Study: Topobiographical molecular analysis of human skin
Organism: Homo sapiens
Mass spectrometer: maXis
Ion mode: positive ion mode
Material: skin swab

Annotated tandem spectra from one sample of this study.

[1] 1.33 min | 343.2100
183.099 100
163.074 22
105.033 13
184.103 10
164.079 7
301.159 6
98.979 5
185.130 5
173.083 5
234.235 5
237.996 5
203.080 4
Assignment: Composition C16H32NaO6+; not identified further.
Fragment ions: 105.033 C7H5O+; 301.159 C13H26NaO6+

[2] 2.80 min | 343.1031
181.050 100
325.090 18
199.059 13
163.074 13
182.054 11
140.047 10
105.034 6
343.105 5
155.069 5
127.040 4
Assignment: Composition C15H19O9+; not identified further. Possibly formed in the source.
Fragment ions: 105.034 C7H5O+; 127.040 C6H7O3+; 155.069 C8H11O3+; 163.074 C10H11O2+; 181.050 C9H9O4+; 199.059 C9H11O5+; 325.090 C15H17O8+

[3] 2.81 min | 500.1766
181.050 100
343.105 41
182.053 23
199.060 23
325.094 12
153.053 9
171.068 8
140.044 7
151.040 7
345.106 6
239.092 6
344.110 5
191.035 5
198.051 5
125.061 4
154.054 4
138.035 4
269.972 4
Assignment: Composition C22H30NO12+; not identified further.
Fragment ions: 125.061 C7H9O2+; 151.040 C8H7O3+; 153.053 C8H9O3+; 181.050 C9H9O4+; 199.060 C9H11O5+; 239.092 C12H15O5+; 269.972 C5H4NO12+; 325.094 C15H17O8+

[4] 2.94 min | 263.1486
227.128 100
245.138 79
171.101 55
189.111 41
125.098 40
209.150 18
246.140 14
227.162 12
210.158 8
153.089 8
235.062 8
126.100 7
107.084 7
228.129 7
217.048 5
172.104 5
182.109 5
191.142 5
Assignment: C12H23O6+; most likely C12H22O6 as [M+H]+. No structure assigned. Likely class: Hydroxy acids and derivatives.
Fragment ions: 107.084 C8H11+; 153.089 C9H13O2+; 171.101 C9H15O3+; 189.111 C9H17O4+; 227.128 C12H19O4+; 245.138 C12H21O5+

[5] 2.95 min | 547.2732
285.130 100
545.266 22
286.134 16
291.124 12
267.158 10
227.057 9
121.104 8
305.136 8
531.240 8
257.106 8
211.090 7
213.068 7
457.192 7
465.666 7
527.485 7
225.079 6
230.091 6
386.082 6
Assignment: C24H44NaO12+; most likely C12H22O6 as [2M+Na]+. No structure assigned. Another ion of the same compound would help confirm this.
Fragment ions: 291.124 C16H19O5+; 531.240 C23H40NaO12+

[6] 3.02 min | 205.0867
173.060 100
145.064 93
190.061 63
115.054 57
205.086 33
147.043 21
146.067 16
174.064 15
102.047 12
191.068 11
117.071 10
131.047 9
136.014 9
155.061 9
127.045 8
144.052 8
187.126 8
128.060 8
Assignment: Composition C12H13O3+; not identified further.
Fragment ions: 115.054 C9H7+; 131.047 C9H7O+; 145.064 C10H9O+; 147.043 C9H7O2+; 173.060 C11H9O2+; 191.068 C11H11O3+; 205.086 C12H13O3+ (precursor)

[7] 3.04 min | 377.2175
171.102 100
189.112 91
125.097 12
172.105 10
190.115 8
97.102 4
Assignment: Composition C18H33O8+; not identified further. Likely class: Fatty Acyls.
Fragment ions: 97.102 C7H13+; 125.097 C8H13O+; 171.102 C9H15O3+; 189.112 C9H17O4+

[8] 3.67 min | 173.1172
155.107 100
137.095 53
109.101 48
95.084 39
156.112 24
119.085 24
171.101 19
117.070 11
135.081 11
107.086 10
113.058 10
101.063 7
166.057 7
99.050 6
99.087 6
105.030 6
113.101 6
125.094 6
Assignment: C9H17O3+; most likely C9H16O3 as [M+H]+. No structure assigned.
Fragment ions: 95.084 C7H11+; 107.086 C8H11+; 109.101 C8H13+; 113.058 C6H9O2+; 119.085 C9H11+; 125.094 C8H13O+; 137.095 C9H13O+; 155.107 C9H15O2+
Possible structures for C9H16O3 [M+H]+ (probability): 4-oxononanoic acid, CCCCCC(=O)CCC(=O)O 19%; 6-(2-hydroxybutyl)oxan-2-one, CCC(O)CC1CCCC(=O)O1 6%; something else 75%

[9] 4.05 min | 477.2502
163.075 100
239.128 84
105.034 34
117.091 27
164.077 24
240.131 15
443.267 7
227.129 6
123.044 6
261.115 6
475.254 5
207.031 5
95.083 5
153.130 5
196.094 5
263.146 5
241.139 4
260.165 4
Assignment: Composition C26H37O8+; not identified further.
Fragment ions: 95.083 C7H11+; 105.034 C7H5O+; 117.091 C6H13O2+; 123.044 C7H7O2+; 163.075 C10H11O2+; 239.128 C13H19O4+; 263.146 C12H23O6+

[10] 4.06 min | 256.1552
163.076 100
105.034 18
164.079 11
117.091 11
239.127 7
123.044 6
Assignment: C13H22NO4+; most likely C13H18O4 as [M+NH4]+. No structure assigned. Likely class: Benzene and substituted derivatives.
Fragment ions: 105.034 C7H5O+; 117.091 C6H13O2+; 123.044 C7H7O2+; 163.076 C10H11O2+; 239.127 C13H19O4+
Possible structures for C13H18O4 [M+NH4]+ (probability): 1-(2-hydroxypropoxy)propan-2-yl benzoate, CC(O)COCC(C)OC(=O)c1ccccc1 28%; 1-(1-hydroxypropan-2-yloxy)propan-2-yl benzoate, CC(CO)OCC(C)OC(=O)c1ccccc1 9%; 2-(2-hydroxypropoxy)propyl benzoate, CC(O)COC(C)COC(=O)c1ccccc1 7%; 2-(1-hydroxypropan-2-yloxy)propyl benzoate, CC(CO)OC(C)COC(=O)c1ccccc1 3%; something else 53%

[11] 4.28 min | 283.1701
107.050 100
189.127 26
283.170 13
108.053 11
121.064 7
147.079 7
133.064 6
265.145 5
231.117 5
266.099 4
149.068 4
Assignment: Composition C19H23O2+; not identified further.
Fragment ions: 107.050 C7H7O+; 121.064 C8H9O+; 133.064 C9H9O+; 147.079 C10H11O+; 189.127 C13H17O+; 231.117 C18H15+; 283.170 C19H23O2+ (precursor)
Possible structures for C19H24O3 [M+H-H2O]+ (probability): Centrolobol, Oc1ccc(CCCCC(O)CCc2ccc(O)cc2)cc1 10%; something else 90%

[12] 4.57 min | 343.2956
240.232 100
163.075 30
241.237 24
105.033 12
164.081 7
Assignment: Composition C19H39N2O3+; not identified further. Likely class: Carboxylic acids and derivatives.
Fragment ions: 105.033 C7H5O+; 163.075 C10H11O2+; 240.232 C15H30NO+

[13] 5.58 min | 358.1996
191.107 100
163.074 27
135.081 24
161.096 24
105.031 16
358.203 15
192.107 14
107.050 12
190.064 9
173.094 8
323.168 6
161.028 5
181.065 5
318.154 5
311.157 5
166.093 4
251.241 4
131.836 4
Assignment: Composition C21H28NO4+; not identified further. Likely class: Benzene and substituted derivatives.
Fragment ions: 105.031 C7H5O+; 107.050 C7H7O+; 135.081 C9H11O+; 161.096 C11H13O+; 163.074 C10H11O2+; 173.094 C12H13O+; 181.065 C13H9O+; 190.064 C14H8N+; 191.107 C12H15O2+; 358.203 C21H28NO4+ (precursor)

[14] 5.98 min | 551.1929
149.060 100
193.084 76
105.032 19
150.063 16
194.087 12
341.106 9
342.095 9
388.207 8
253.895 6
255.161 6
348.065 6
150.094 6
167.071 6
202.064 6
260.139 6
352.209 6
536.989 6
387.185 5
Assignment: C30H31O10+; most likely C30H30O10 as [M+H]+. No structure assigned. Likely class: Benzene and substituted derivatives.
Fragment ions: 105.032 C7H5O+; 149.060 C9H9O2+; 167.071 C9H11O3+; 193.084 C11H13O3+; 255.161 C14H23O4+
Possible structures for C30H30O10 [M+H]+ (probability): O=C(OCCOCCOC(=O)c1ccccc1C(=O)OCCOCCOC(=O)c1ccccc1)c1ccccc1 (in silico) 22%; something else 78%

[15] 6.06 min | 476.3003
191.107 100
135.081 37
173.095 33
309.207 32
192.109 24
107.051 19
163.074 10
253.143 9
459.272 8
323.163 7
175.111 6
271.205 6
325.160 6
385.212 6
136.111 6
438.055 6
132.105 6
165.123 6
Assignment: Composition C27H42NO6+; not identified further. Likely class: Benzene and substituted derivatives.
Fragment ions: 135.081 C9H11O+; 163.074 C10H11O2+; 173.095 C12H13O+; 175.111 C12H15O+; 191.107 C12H15O2+; 253.143 C14H21O4+; 271.205 C19H27O+; 325.160 C17H25O6+; 459.272 C27H39O6+

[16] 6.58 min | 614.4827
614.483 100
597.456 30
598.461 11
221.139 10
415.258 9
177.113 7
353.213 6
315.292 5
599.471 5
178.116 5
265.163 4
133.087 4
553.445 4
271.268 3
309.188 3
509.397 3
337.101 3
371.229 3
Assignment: Composition C31H68NO10+; not identified further. Likely class: Organooxygen compounds.
Fragment ions: 221.139 C10H21O5+; 265.163 C12H25O6+; 309.188 C14H29O7+; 371.229 C16H35O9+; 509.397 C27H57O8+; 597.456 C31H65O10+; 614.483 C31H68NO10+ (precursor)

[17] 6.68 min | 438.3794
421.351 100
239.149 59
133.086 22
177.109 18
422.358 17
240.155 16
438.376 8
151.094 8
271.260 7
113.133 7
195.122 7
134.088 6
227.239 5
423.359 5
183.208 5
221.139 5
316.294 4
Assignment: C23H52NO6+; most likely C23H48O6 as [M+NH4]+. No structure assigned.
Fragment ions: 113.133 C8H17+; 151.094 C6H15O4+; 183.208 C13H27+; 195.122 C8H19O5+; 239.149 C10H23O6+; 421.351 C23H49O6+; 438.376 C23H52NO6+ (precursor)
Possible structures for C23H48O6 [M+NH4]+ (probability): 2-[2-[2-[2-(2-tridecoxyethoxy)ethoxy]ethoxy]ethoxy]ethanol, CCCCCCCCCCCCCOCCOCCOCCOCCOCCO 37%; CCCCCCCCCCC(C)COCCOCCOCCOCCOCCO (in silico) 3%; something else 60%

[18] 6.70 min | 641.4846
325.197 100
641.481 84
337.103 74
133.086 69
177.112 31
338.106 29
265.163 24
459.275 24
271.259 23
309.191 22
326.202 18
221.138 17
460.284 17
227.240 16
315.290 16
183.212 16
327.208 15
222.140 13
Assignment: C33H69O11+; most likely C33H68O11 as [M+H]+. No structure assigned. Likely class: Organooxygen compounds.
Fragment ions: 133.086 C6H13O3+; 177.112 C8H17O4+; 221.138 C10H21O5+; 265.163 C12H25O6+; 271.259 C17H35O2+; 309.191 C14H29O7+; 315.290 C19H39O3+; 459.275 C20H43O11+; 641.481 C33H69O11+ (precursor)
Possible structures for C33H68O11 [M+H]+ (probability): C13-Alcohol-10-ethoxylate, CCCCCCCCCCCCCOCCOCCOCCOCCOCCOCCOCCOCCOCCOCCO 24%; CC(C)CCCCCCCCCCOCCOCCOCCOCCOCCOCCOCCOCCOCCOCCO 4%; something else 72%

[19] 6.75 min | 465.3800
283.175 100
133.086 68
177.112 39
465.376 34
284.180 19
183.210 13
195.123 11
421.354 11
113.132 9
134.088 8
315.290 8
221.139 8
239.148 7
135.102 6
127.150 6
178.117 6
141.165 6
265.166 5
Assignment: C25H53O7+; most likely C25H52O7 as [M+H]+. No structure assigned. Likely class: Organooxygen compounds.
Fragment ions: 113.132 C8H17+; 135.102 C6H15O3+; 183.210 C13H27+; 195.123 C8H19O5+; 239.148 C10H23O6+; 265.166 C12H25O6+; 283.175 C12H27O7+; 315.290 C19H39O3+; 421.354 C23H49O6+; 465.376 C25H53O7+ (precursor)
Possible structures for C25H52O7 [M+H]+ (probability): CCCCCCCCCCCCCOCCOCCOCCOCCOCCOCCO 8%; CCCCCCCCC(CCCC)OCCOCCOCCOCCOCCOCCO 4%; CCCCCCCC(CCCCC)OCCOCCOCCOCCOCCOCCO 4%; CCCCCCCCCCCC(C)OCCOCCOCCOCCOCCOCCO (in silico) 3%; something else 81%

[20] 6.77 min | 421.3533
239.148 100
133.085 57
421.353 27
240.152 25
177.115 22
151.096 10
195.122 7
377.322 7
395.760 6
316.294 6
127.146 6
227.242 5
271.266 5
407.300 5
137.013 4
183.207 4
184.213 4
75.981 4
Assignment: C23H49O6+; most likely C23H48O6 as [M+H]+. No structure assigned.
Fragment ions: 127.146 C9H19+; 151.096 C6H15O4+; 195.122 C8H19O5+; 239.148 C10H23O6+; 377.322 C21H45O5+; 421.353 C23H49O6+ (precursor)
Possible structures for C23H48O6 [M+H]+ (probability): 2-[2-[2-[2-(2-tridecoxyethoxy)ethoxy]ethoxy]ethoxy]ethanol, CCCCCCCCCCCCCOCCOCCOCCOCCOCCO 46%; CC(C)CC(C)CC(C)CC(C)COCCOCCOCCOCCOCCO 4%; CC(C)CC(C)CCCC(C)CCOCCOCCOCCOCCOCCO 3%; something else 47%

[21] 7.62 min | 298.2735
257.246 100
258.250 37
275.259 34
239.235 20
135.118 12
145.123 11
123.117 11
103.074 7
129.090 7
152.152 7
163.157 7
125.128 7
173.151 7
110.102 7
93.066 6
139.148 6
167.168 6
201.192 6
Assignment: Composition C18H36NO2+; not identified further.
Fragment ions: 103.074 C5H11O2+; 123.117 C9H15+; 129.090 C7H13O2+; 135.118 C10H15+; 139.148 C10H19+; 145.123 C8H17O2+; 173.151 C10H21O2+; 239.235 C16H31O+; 257.246 C16H33O2+
